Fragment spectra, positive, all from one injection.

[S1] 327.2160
LARGE (over 20%)	109.0650 [C7H9O+] 149.0959 [C10H13O+] 273.1846 [C18H25O2+] 291.1950 [C18H27O3+] 292.1987
SMALL (up to 20%)	57.0342 [C3H5O+] 67.0548 [C5H7+] 81.0703 [C6H9+] 97.1017 [C7H13+] 99.0808 [C6H11O+] 107.0494 [C7H7O+] 107.0860 [C8H11+] 109.1016 [C8H13+] 119.0856 [C9H11+] 123.0805 [C8H11O+] 125.0959 [C8H13O+] 131.0856 [C10H11+] 135.0806 [C9H11O+] 145.1013 [C11H13+] 163.1118 [C11H15O+] 219.1377 237.1487 [C14H21O3+]
Interpretation: Ion C18H31O5+, likely [M+H]+ of C18H30O5; structure open. Observed at 3.3 min.

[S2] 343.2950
LARGE (over 20%)	240.2318 [C15H30NO+] 241.2349
SMALL (up to 20%)	67.0549 [C5H7+] 80.9483 81.0704 [C6H9+] 95.0859 [C7H11+] 109.0650 109.1012 [C8H13+] 123.0805 291.1949
Interpretation: Level 3: C19H38N2O3 | [M+H]+ | Lauramidopropyl betaine or isomer | CCCCCCCCCCCC(=O)NCCC[N+](C)(C)CC(=O)[O-] Chain isomers are possible. Belongs to Carboxylic acids and derivatives. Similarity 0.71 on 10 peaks. Observed at 4.2 min.

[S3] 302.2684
LARGE (over 20%)	57.0706 [C4H9+] 69.0705 [C5H9+] 81.0703 [C6H9+] 83.0861 [C6H11+] 95.0859 [C7H11+] 97.1014 [C7H13+] 109.1013 [C8H13+] 123.1169 [C9H15+] 249.2209 [C17H29O+] 256.2628 [C16H34NO+] 267.1954 302.2682 [C17H36NO3+ (precursor)]
SMALL (up to 20%)	55.0550 [C4H7+] 67.0549 [C5H7+] 71.0861 [C5H11+] 73.0290 [C3H5O2+] 111.1170 [C8H15+] 121.1012 [C9H13+] 133.1011 [C10H13+] 137.1324 [C10H17+] 149.1324 [C11H17+] 230.2474 [C14H32NO+]
Interpretation: Composition C17H36NO3+; not identified further. Observed at 4.4 min.

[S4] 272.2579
LARGE (over 20%)	254.2474 [C16H32NO+] 255.2508 272.2579 [C16H34NO2+ (precursor)]
SMALL (up to 20%)	57.0706 86.0605 [C4H8NO+] 100.0760 [C5H10NO+] 254.2117
Interpretation: Ion C16H34NO2+, likely [M+H]+ of C16H33NO2; structure open. Observed at 4.3 min.
Ranked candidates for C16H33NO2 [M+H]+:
  CCCCCCCCCCCCN1CCOC(O)C1 (in silico) 0.11
  other 0.89

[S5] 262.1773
LARGE (over 20%)	262.1773 [C14H25NNaO2+ (precursor)]
SMALL (up to 20%)	59.0498 [C3H7O+] 69.0705 [C5H9+] 80.9482 81.0702 [C6H9+] 90.9771 93.0704 [C7H9+] 95.0859 [C7H11+] 107.0858 [C8H11+] 121.1014 [C9H13+] 135.1172 [C10H15+] 141.0512 149.0958 [C10H13O+] 151.1115 [C10H15O+] 163.1478 [C12H19+] 174.0528 245.1736 247.1685
Interpretation: Composition C14H25NNaO2+; not identified further. This ion alone may not settle the call. Observed at 4.3 min.

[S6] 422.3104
LARGE (over 20%)	95.0858 [C7H11+] 113.0962 [C7H13O+] 165.1271 [C11H17O+] 277.2156 [C18H29O2+] 278.2190 295.2262 [C18H31O3+] 369.2628 [C21H37O5+] 387.2733 [C21H39O6+]
SMALL (up to 20%)	81.0703 [C6H9+] 85.1016 [C6H13+] 93.0703 [C7H9+] 121.1011 [C9H13+] 139.1116 [C9H15O+] 147.1166 [C11H15+] 183.1376 [C11H19O2+] 194.1153 250.1773 259.1537 259.2051 [C18H27O+] 351.2523 [C21H35O4+] 370.2654 388.2777
Interpretation: Ion C21H44NO7+, likely [M+NH4]+ of C21H40O7; structure open. Observed at 4.2 min.

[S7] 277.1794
LARGE (over 20%)	235.1689 [C15H23O2+] 277.1794 [C17H25O3+ (precursor)]
SMALL (up to 20%)	57.0706 [C4H9+] 67.0548 [C5H7+] 80.9483 81.0704 [C6H9+] 93.0703 [C7H9+] 95.0859 [C7H11+] 105.0700 [C8H9+] 107.0858 [C8H11+] 109.1014 [C8H13+] 121.1013 [C9H13+] 133.1011 [C10H13+] 135.1169 [C10H15+] 145.1010 [C11H13+] 147.1167 [C11H15+] 177.1636 [C13H21+] 179.1065 [C11H15O2+] 179.1427 [C12H19O+] 236.1724 243.2102 261.2214
Interpretation: Composition C17H25O3+; not identified further. Observed at 4.5 min.

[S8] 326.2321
LARGE (over 20%)	81.0340 [C5H5O+] 83.0860 [C6H11+] 95.0495 [C6H7O+] 154.1224 [C9H16NO+] 163.1115 [C11H15O+] 170.1173 [C9H16NO2+] 175.1116 [C12H15O+] 193.1221 [C12H17O2+] 210.1487 [C12H20NO2+] 275.2001 292.2267 293.2107
SMALL (up to 20%)	81.0704 [C6H9+] 93.0703 [C7H9+] 95.0858 [C7H11+] 107.0858 [C8H11+] 109.1014 [C8H13+] 125.0960 [C8H13O+] 137.0960 [C9H13O+] 165.1273 [C11H17O+] 172.1331 [C9H18NO2+] 310.2375
Interpretation: Composition C18H32NO4+; not identified further. Observed at 3.7 min.

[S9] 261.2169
LARGE (over 20%)	198.1487 [C11H20NO2+]
SMALL (up to 20%)	69.0706 [C5H9+] 71.0497 [C4H7O+] 80.9484 81.0704 [C6H9+] 85.0654 [C5H9O+] 91.8877 95.0859 [C7H11+] 97.0652 [C6H9O+] 99.0808 [C6H11O+] 109.1012 [C8H13+] 135.1168 [C10H15+] 152.1437 [C10H18N+] 165.1268 [C11H17O+] 180.1381 [C11H18NO+] 191.1063 197.0597 199.1520 200.1642 [C11H22NO2+] 216.1587 222.1469 227.1273
Interpretation: Composition C13H29N2O3+; not identified further. This ion alone may not settle the call. Observed at 3.2 min.

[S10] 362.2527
LARGE (over 20%)	109.0650 [C7H9O+] 291.1949 [C18H27O3+] 292.1985
SMALL (up to 20%)	57.0342 [C3H5O+] 74.0970 81.0703 [C6H9+] 90.9771 93.0703 [C7H9+] 95.0495 [C6H7O+] 95.0859 [C7H11+] 97.0651 [C6H9O+] 99.0444 [C5H7O2+] 99.0808 [C6H11O+] 111.0808 [C7H11O+] 123.0805 [C8H11O+] 127.0754 [C7H11O2+] 149.0958 [C10H13O+] 158.9638 189.1119 [C9H17O4+] 237.1480 273.1847 [C18H25O2+] 309.2065 [C18H29O4+]
Interpretation: Ion C18H36NO6+, likely [M+NH4]+ of C18H32O6; structure open. Observed at 3.3 min.

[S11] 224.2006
LARGE (over 20%)	67.0549 [C5H7+] 69.0704 [C5H9+] 81.0704 [C6H9+] 83.0860 [C6H11+] 93.0702 [C7H9+] 95.0859 [C7H11+] 107.0857 [C8H11+] 109.1014 [C8H13+] 113.9638 119.0856 [C9H11+] 121.1012 [C9H13+] 123.1168 [C9H15+] 133.1012 141.9586 143.9967 147.1167 [C11H15+] 155.9746 159.9689 189.1637 [C14H21+] 200.9722 207.1742 [C14H23O+] 224.2006 [C14H26NO+ (precursor)]
Interpretation: Composition C14H26NO+; not identified further. Observed at 4.0 min.

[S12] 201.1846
LARGE (over 20%)	67.0548 [C5H7+] 69.0705 [C5H9+] 81.0704 [C6H9+] 83.0859 [C6H11+] 95.0859 [C7H11+] 109.1013 [C8H13+] 123.1169 [C9H15+] 165.1635 [C12H21+] 183.1740 [C12H23O+]
SMALL (up to 20%)	55.0549 [C4H7+] 71.0497 [C4H7O+] 82.0737 85.0652 [C5H9O+] 96.0892 97.1015 [C7H13+] 99.0807 [C6H11O+] 110.1046 131.9740 147.1165 159.9689 184.1775 201.1844 [C12H25O2+ (precursor)]
Interpretation: Composition C12H25O2+; not identified further. Observed at 4.1 min.

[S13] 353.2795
LARGE (over 20%)	154.1225 [C9H16NO+] 171.1489 [C9H19N2O+] 182.1538 [C11H20NO+] 199.1802 [C11H23N2O+]
SMALL (up to 20%)	67.0549 [C5H7+] 81.0704 [C6H9+] 95.0860 109.1014 [C8H13+] 140.0679 155.1259 172.1526 183.1571 194.1154 200.1837 259.1187 305.0695 336.2528 [C20H34NO3+] 353.2791 [C20H37N2O3+ (precursor)]
Interpretation: Composition C20H37N2O3+; not identified further. Observed at 3.7 min.

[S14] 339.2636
LARGE (over 20%)	154.1224 [C9H16NO+] 168.1380 [C10H18NO+] 171.1489 [C9H19N2O+] 185.1646 [C10H21N2O+]
SMALL (up to 20%)	56.0502 67.0548 [C5H7+] 81.0704 [C6H9+] 109.1014 [C8H13+] 123.0805 133.1011 140.0679 155.1258 169.1413 172.1524 182.1534 [C11H20NO+] 186.1677 209.0780 322.2368 339.2640 [C19H35N2O3+ (precursor)]
Interpretation: Composition C19H35N2O3+; not identified further. Observed at 3.5 min.

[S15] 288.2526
LARGE (over 20%)	57.0706 [C4H9+] 69.0705 [C5H9+] 81.0704 [C6H9+] 83.0860 [C6H11+] 85.1016 [C6H13+] 90.9770 95.0859 [C7H11+] 97.1015 [C7H13+] 109.1013 [C8H13+] 111.1170 [C8H15+] 113.0962 [C7H13O+] 121.1013 [C9H13+] 127.1117 [C8H15O+] 133.1011 [C10H13+] 135.1168 [C10H15+] 137.1323 [C10H17+] 147.1167 [C11H15+] 217.1948 [C16H25+] 235.2052 [C16H27O+] 253.2162 [C16H29O2+] 270.2422 [C16H32NO2+] 271.2263 [C16H31O3+]
Interpretation: Composition C16H34NO3+; not identified further. Observed at 4.1 min.

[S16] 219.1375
LARGE (over 20%)	219.1376 [C14H19O2+ (precursor)]
SMALL (up to 20%)	57.0705 [C4H9+] 81.0704 [C6H9+] 82.9454 90.9770 93.0703 [C7H9+] 95.0859 [C7H11+] 107.0857 [C8H11+] 109.0650 [C7H9O+] 109.1013 [C8H13+] 119.0855 [C9H11+] 121.0649 [C8H9O+] 121.1012 [C9H13+] 131.0852 [C10H11+] 135.0803 [C9H11O+] 145.1011 [C11H13+] 163.0751 [C10H11O2+] 164.0785 173.1324 [C13H17+] 177.1270 [C12H17O+] 201.1271 [C14H17O+] 205.1218 [C13H17O2+]
Interpretation: Composition C14H19O2+; not identified further. Observed at 4.3 min.

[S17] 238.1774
LARGE (over 20%)	105.0337 121.1012 [C9H13+] 123.0805 [C8H11O+] 163.0752 238.1773 [C12H25NNaO2+ (precursor)]
SMALL (up to 20%)	81.0703 [C6H9+] 83.0860 [C6H11+] 95.0859 [C7H11+] 101.0599 [C5H9O2+] 111.0806 [C7H11O+] 119.0857 [C9H11+] 124.0838 133.1011 [C10H13+] 137.0960 [C9H13O+] 139.1114 [C9H15O+] 159.1164 163.1117 179.1066 181.1216 203.1425 221.1172 221.1535
Interpretation: Composition C12H25NNaO2+; not identified further. This ion alone may not settle the call. Observed at 3.5 min.

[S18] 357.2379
LARGE (over 20%)	170.1173 [C9H16NO2+]
SMALL (up to 20%)	83.0860 90.9771 95.0859 97.1015 [C7H13+] 107.0857 [C8H11+] 123.0805 [C8H11O+] 124.1120 [C8H14N+] 125.0962 [C8H13O+] 135.0803 [C9H11O+] 142.1225 [C8H16NO+] 152.1069 [C9H14NO+] 153.0907 [C9H13O2+] 169.1335 [C9H17N2O+] 171.1207 187.1435 [C9H19N2O2+] 296.2219 [C17H30NO3+] 313.2473
Interpretation: Ion C18H33N2O5+, likely [M+H]+ of C18H32N2O5; structure open. Observed at 3.5 min.
Ranked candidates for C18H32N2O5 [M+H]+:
  NC(=O)CCCCCCCC(=O)NC(=O)CCCCCCCC(=O)O (in silico) 0.19
  other 0.81

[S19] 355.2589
LARGE (over 20%)	154.1225 [C9H16NO+] 171.1490 [C9H19N2O+]
SMALL (up to 20%)	90.9771 109.1015 [C8H13+] 119.0856 [C9H11+] 121.1011 140.0682 153.1385 [C9H17N2+] 155.1260 168.1380 [C10H18NO+] 172.1328 [C9H18NO2+] 172.1522 182.1537 [C11H20NO+] 184.1329 [C10H18NO2+] 185.1643 [C10H21N2O+] 199.1808 [C11H23N2O+] 220.9344 224.9182 308.1040 319.2373 [C19H31N2O2+] 337.2479 [C19H33N2O3+] 339.1233
Interpretation: Ion C19H35N2O4+, likely [M+H]+ of C19H34N2O4; structure open. Observed at 3.3 min.

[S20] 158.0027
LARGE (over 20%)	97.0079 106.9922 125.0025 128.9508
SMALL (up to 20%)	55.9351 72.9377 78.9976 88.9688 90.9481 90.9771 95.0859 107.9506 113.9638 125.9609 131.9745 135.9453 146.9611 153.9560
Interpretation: No annotation. Observed at 3.1 min.

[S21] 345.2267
LARGE (over 20%)	95.0495 [C6H7O+] 109.0650 [C7H9O+] 123.0805 [C8H11O+] 237.1482 273.1844 [C18H25O2+] 291.1950 [C18H27O3+] 292.1982
SMALL (up to 20%)	57.0342 [C3H5O+] 69.0341 [C4H5O+] 71.0497 [C4H7O+] 81.0704 [C6H9+] 93.0703 [C7H9+] 95.0860 [C7H11+] 97.0652 [C6H9O+] 99.0808 [C6H11O+] 107.0857 [C8H11+] 121.1013 [C9H13+] 127.0753 [C7H11O2+] 139.1117 [C9H15O+] 149.0960 [C10H13O+] 221.1537 275.2005
Interpretation: Ion C18H33O6+, likely [M+H]+ of C18H32O6; structure open. Observed at 3.3 min.
Ranked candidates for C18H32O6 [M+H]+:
  delta14-9-PhytoF, CCC(O)C=CC(O)C1CC(O)C(CCCCCCCC(=O)O)O1 0.08
  FA 18:2+4O, CCC(O)C1CC(O)C(C=CC(O)CCCCCCCC(=O)O)O1 0.05
  delta14-10-PhytoF, CCC(O)C=CC1OC(C(O)CCCCCCCC(=O)O)CC1O 0.04
  other 0.83

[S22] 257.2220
LARGE (over 20%)	69.0341 [C4H5O+] 69.0704 [C5H9+] 81.0703 [C6H9+] 95.0859 [C7H11+] 97.1016 [C7H13+] 121.1013 [C9H13+] 149.1318 [C11H17+] 194.1904 [C13H24N+] 195.1373 212.1641 [C12H22NO2+] 214.1800 [C12H24NO2+] 240.1954 [C14H26NO2+] 241.1986
SMALL (up to 20%)	57.0706 [C4H9+] 67.0549 [C5H7+] 83.0860 [C6H11+] 97.0652 [C6H9O+] 107.0857 [C8H11+] 109.1014 [C8H13+] 161.1322 [C12H17+] 179.1427 [C12H19O+] 222.1846 [C14H24NO+]
Interpretation: Tentative composition C14H29N2O2+. This ion alone may not settle the call. Observed at 3.6 min.

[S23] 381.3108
LARGE (over 20%)	210.1849 [C13H24NO+] 227.2113 [C13H27N2O+]
SMALL (up to 20%)	67.0548 95.0858 109.1014 [C8H13+] 154.1223 [C9H16NO+] 171.1487 [C9H19N2O+] 182.1538 [C11H20NO+] 211.1883 364.2838 [C22H38NO3+] 381.3101 [C22H41N2O3+ (precursor)]
Interpretation: Ion C22H41N2O3+, likely [M+H]+ of C22H40N2O3; structure open. Observed at 4.1 min.

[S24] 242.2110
LARGE (over 20%)	55.0550 [C4H7+] 57.0706 [C4H9+] 67.0549 [C5H7+] 69.0705 [C5H9+] 71.0861 [C5H11+] 81.0704 [C6H9+] 83.0860 [C6H11+] 95.0859 [C7H11+] 97.1015 [C7H13+] 109.1013 [C8H13+] 121.1012 [C9H13+] 123.1168 [C9H15+] 130.1590 133.1011 [C10H13+] 189.1635 [C14H21+] 207.1740 [C14H23O+] 226.0806 242.2110 [C14H28NO2+ (precursor)]
SMALL (up to 20%)	107.0857 [C8H11+] 111.1170 [C8H15+] 119.0856 [C9H11+] 147.1166 [C11H15+]
Interpretation: Composition C14H28NO2+; not identified further. Observed at 4.5 min.

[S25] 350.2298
LARGE (over 20%)	151.0964 [C6H15O4+] 276.1567 [C14H23NNaO3+] 350.2293 [C18H33NNaO4+ (precursor)]
SMALL (up to 20%)	81.0190 [CH5O4+] 81.0703 [C6H9+] 89.0601 94.0266 [C3H5NNaO+] 95.0858 [C7H11+] 109.1012 [C8H13+] 121.1012 [C9H13+] 133.0857 152.0679 [C6H11NNaO2+] 165.1116 [C7H17O4+] 183.1739 [C12H23O+] 236.1254 [C11H19NNaO3+] 262.1402 277.1595 278.2181 290.1714 295.2272 [C18H31O3+] 296.2293 332.2191 [C18H31NNaO3+]
Interpretation: Ion C18H33NNaO4+, likely [M+Na]+ of C18H33NO4; structure open. Observed at 4.4 min.
Ranked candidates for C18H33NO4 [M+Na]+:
  10-nitrooleic acid, CCCCCCCCC(=CCCCCCCCC(=O)O)[N+](=O)[O-] 0.08
  9-nitrooctadecenoic acid, CCCCCCCCC=C(CCCCCCCC(=O)O)[N+](=O)[O-] 0.07
  other 0.85

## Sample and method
MS platform: Q Exactive
Study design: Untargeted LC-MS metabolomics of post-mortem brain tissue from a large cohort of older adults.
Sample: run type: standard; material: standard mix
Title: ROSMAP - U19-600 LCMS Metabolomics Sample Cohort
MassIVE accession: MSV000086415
